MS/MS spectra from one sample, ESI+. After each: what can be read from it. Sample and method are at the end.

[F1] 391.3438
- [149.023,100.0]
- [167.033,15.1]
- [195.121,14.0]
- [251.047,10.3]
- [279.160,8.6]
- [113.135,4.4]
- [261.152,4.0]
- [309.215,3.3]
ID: No annotation. Retention 161 s.

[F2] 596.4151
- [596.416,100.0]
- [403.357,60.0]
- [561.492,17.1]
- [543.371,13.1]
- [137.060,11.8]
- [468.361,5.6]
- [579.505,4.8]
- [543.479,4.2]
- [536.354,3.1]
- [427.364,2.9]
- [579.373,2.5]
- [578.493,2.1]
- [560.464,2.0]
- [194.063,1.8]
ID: C33H58NO8+; most likely C33H54O8 as [M+NH4]+. No structure assigned. Confidence 0.95. Retention 167 s.
Peak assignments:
- 596.416: precursor
- 403.357: C27H47O2+
- 137.060: C8H9O2+

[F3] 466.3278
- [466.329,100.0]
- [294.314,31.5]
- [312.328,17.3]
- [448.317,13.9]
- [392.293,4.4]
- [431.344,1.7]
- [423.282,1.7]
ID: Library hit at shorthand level: LPE O-18:1 | C23H48NO6P | [M+H]+. Class: ether lysophosphatidylethanolamine. Retention 176 s.
Peak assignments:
- 466.329: precursor
- 392.293: C20H43NO4P+
- 294.314: C20H40N+

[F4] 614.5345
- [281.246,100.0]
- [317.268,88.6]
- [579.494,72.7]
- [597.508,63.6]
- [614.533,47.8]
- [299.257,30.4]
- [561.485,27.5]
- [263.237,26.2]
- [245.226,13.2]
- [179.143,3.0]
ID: C36H72NO6+; most likely C36H68O6 as [M+NH4]+. No structure assigned. Confidence 0.90. Retention 185 s.
Peak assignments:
- 614.533: precursor
- 597.508: C36H69O6+
- 561.485: C36H65O4+
- 317.268: C18H37O4+
- 299.257: C18H35O3+
- 281.246: C18H33O2+
- 263.237: C18H31O+
- 245.226: C18H29+

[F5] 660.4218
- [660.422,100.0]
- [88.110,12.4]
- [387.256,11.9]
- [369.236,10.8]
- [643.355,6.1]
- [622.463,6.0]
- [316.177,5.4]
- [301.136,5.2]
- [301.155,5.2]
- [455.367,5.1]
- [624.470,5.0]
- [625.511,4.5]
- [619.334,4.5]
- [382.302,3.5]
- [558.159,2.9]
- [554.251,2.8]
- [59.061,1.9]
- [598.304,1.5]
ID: Not annotated. Retention 188 s.

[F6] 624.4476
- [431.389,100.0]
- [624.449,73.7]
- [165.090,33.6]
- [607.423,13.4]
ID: C35H62NO8+; most likely C35H58O8 as [M+NH4]+. No structure assigned. Likely class: Prenol lipids. Confidence 1.00. Retention 190 s.
Peak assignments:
- 624.449: precursor
- 607.423: C35H59O8+
- 431.389: C29H51O2+
- 165.090: C10H13O2+
Possible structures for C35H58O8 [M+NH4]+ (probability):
- Cc1c(C)c2c(c(C)c1OC1OC(C(=O)O)C(O)C(O)C1O)CCC(C)(CCCC(C)CCCC(C)CCCC(C)C)O2 (in silico) 0.23
- something else 0.77

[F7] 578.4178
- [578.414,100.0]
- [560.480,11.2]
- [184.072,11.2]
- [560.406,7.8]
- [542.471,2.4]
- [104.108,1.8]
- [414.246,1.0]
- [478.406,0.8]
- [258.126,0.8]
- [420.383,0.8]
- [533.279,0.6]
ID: lysophosphatidylcholine; LPC 22:1; C30H60NO7P; [M+H]+. Double-bond position and branching are not determined. Retention 209 s.
Peak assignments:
- 578.414: precursor
- 560.406: C30H59NO6P+
- 420.383: C27H50NO2+
- 258.126: C12H21NO3P+
- 184.072: C5H15NO4P+
- 104.108: C5H14NO+

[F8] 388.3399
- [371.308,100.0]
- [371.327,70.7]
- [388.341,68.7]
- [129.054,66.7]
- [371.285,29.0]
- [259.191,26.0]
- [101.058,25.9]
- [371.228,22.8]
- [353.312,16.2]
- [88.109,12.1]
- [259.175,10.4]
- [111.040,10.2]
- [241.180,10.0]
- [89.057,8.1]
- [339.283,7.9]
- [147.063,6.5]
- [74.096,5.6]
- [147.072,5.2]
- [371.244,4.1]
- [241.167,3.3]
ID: No confident match or formula. Retention 211 s.

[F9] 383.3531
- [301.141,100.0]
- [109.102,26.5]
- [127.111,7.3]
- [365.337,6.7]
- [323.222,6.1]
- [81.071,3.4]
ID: Unknown. Retention 222 s.

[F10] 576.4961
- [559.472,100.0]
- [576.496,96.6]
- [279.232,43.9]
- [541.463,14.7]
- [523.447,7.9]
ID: C36H66NO4+; most likely C36H62O4 as [M+NH4]+. No structure assigned. Likely class: Fatty Acyls. Confidence 0.98. Retention 230 s.
Peak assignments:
- 576.496: precursor
- 559.472: C36H63O4+
- 541.463: C36H61O3+
- 279.232: C18H31O2+

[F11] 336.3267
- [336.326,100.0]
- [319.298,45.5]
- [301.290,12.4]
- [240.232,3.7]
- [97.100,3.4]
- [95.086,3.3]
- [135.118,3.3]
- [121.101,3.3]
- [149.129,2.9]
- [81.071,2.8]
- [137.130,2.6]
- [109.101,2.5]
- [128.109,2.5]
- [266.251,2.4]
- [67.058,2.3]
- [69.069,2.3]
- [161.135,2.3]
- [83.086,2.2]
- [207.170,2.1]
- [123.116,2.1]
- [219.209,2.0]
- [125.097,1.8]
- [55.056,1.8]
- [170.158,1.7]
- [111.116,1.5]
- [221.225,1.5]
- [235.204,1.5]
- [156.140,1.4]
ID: Ion formula C22H42NO+; adduct and structure open. Confidence 0.97. Retention 235 s.
Peak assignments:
- 336.326: precursor
- 319.298: C22H39O+
- 301.290: C22H37+
- 240.232: C15H30NO+
- 123.116: C9H15+
- 121.101: C9H13+
- 109.101: C8H13+
- 97.100: C7H13+
- 95.086: C7H11+
- 83.086: C6H11+
- 81.071: C6H9+
- 69.069: C5H9+

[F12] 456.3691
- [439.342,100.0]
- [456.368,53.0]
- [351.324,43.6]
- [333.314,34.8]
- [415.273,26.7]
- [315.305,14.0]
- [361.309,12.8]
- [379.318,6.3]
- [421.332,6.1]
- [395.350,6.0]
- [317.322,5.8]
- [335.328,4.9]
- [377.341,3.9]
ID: C26H50NO5+; most likely C26H46O5 as [M+NH4]+. No structure assigned. Likely class: Fatty Acyls. Confidence 0.98. Retention 243 s.
Peak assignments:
- 456.368: precursor
- 439.342: C26H47O5+
- 421.332: C26H45O4+
- 395.350: C25H47O3+
- 361.309: C24H41O2+
- 351.324: C23H43O2+
- 333.314: C23H41O+
- 315.305: C23H39+
Possible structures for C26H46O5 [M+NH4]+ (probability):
- CCCCCCCCCCCCCCCCCC=C1CC(CO)(COC(C)=O)OC1=O 0.46
- something else 0.54

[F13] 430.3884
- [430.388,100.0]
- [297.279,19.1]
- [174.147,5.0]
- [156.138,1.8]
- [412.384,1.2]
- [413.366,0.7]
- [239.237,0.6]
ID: Ion formula C25H52NO4+; adduct and structure open. Likely class: Fatty Acyls. Confidence 1.00. Retention 244 s.
Peak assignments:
- 430.388: precursor
- 297.279: C19H37O2+
- 156.138: C9H18NO+

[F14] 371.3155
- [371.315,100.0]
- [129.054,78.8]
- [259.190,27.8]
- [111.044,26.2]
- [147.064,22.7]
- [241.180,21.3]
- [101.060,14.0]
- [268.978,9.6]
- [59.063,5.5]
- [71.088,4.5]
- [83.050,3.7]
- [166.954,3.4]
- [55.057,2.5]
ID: C22H42O4, seen as [M+H]+. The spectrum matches Di(2-ethylhexyl) adipate, CCCCC(CC)COC(=O)CCCCC(=O)OCC(CC)CCCC (MSI level 2). Class: Fatty Acyls. Retention 254 s.
Peak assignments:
- 371.315: precursor
- 259.190: C14H27O4+ (piece *OC(=O)CCCCC(=O)OCC(CC)CCCC)
- 241.180: C14H25O3+ (piece *C(=O)CCCCC(=O)OCC(CC)CCCC)
- 147.064: C6H11O4+
- 129.054: C6H9O3+
- 111.044: C6H7O2+
- 101.060: C5H9O2+
- 83.050: C5H7O+

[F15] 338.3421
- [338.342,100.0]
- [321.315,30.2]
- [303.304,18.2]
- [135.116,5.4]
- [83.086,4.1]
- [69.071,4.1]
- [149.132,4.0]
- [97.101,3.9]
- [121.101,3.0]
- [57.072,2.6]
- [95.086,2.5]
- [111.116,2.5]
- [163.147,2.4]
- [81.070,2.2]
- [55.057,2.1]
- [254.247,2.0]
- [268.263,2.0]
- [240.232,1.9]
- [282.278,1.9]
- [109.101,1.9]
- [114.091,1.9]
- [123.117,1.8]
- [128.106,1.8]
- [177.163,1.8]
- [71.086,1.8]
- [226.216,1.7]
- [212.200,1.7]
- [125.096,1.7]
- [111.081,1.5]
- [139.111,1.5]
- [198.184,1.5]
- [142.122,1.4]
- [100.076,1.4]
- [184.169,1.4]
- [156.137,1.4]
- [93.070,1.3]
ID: Lipid FA 22:1 amide (C22H43NO, [M+H]+), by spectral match. The chain is known only by its carbons and double bonds. (fatty acid amide). Retention 273 s.
Peak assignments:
- 338.342: precursor
- 321.315: C22H41O+
- 303.304: C22H39+
- 282.278: C18H36NO+
- 268.263: C17H34NO+
- 254.247: C16H32NO+
- 240.232: C15H30NO+
- 226.216: C14H28NO+
- 212.200: C13H26NO+
- 198.184: C12H24NO+
- 184.169: C11H22NO+
- 177.163: C13H21+
- 163.147: C12H19+
- 156.137: C9H18NO+
- 149.132: C11H17+
- 142.122: C8H16NO+
- 139.111: C9H15O+
- 135.116: C10H15+
- 128.106: C7H14NO+
- 125.096: C8H13O+
- 123.117: C9H15+
- 121.101: C9H13+
- 114.091: C6H12NO+
- 111.116: C8H15+
- 111.081: C7H11O+
- 109.101: C8H13+
- 100.076: C5H10NO+
- 97.101: C7H13+
- 95.086: C7H11+
- 93.070: C7H9+
- 83.086: C6H11+
- 81.070: C6H9+

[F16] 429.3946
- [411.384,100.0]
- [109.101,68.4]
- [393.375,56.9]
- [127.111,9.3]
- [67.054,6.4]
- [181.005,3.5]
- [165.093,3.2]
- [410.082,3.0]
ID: C26H53O4+; most likely C26H52O4 as [M+H]+. No structure assigned. Likely class: Fatty Acyls. Confidence 1.00. Retention 277 s.
Peak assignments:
- 411.384: C26H51O3+
- 127.111: C8H15O+
- 109.101: C8H13+
- 67.054: C5H7+

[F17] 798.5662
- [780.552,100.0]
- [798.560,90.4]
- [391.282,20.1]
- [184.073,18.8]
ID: C44H81NO9P+; most likely C44H80NO9P as [M+H]+. No structure assigned. Likely class: Glycerophospholipids. Confidence 0.91. Retention 279 s.
Peak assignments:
- 798.560: precursor
- 780.552: C44H79NO8P+
- 184.073: C5H15NO4P+

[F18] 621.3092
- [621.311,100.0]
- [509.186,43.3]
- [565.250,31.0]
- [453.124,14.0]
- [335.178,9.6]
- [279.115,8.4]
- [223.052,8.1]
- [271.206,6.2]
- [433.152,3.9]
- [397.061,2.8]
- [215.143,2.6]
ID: C33H51O7P2+; most likely C33H50O7P2 as [M+H]+. No structure assigned. Likely class: Benzene and substituted derivatives. Confidence 0.94. Retention 290 s.
Peak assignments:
- 621.311: precursor
- 565.250: C29H43O7P2+
- 509.186: C25H35O7P2+
- 453.124: C21H27O7P2+
- 433.152: C19H31O7P2+
- 397.061: C17H19O7P2+
- 271.206: C19H27O+
- 223.052: C11H12O3P+
- 215.143: C15H19O+
Possible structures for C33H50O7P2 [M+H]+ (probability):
- CC(C)(C)c1ccc(OP2OCC3(CO2)COP(=O)(Oc2ccc(C(C)(C)C)cc2C(C)(C)C)OC3)c(C(C)(C)C)c1 0.30
- CC(C)(C)c1ccc(OP2(=O)OCC3(CO2)COP(=O)(c2ccc(C(C)(C)C)cc2C(C)(C)C)OC3)c(C(C)(C)C)c1 (in silico) 0.04
- something else 0.66

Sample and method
Method: positive mode QTOF
Run type: pooled QC
Study: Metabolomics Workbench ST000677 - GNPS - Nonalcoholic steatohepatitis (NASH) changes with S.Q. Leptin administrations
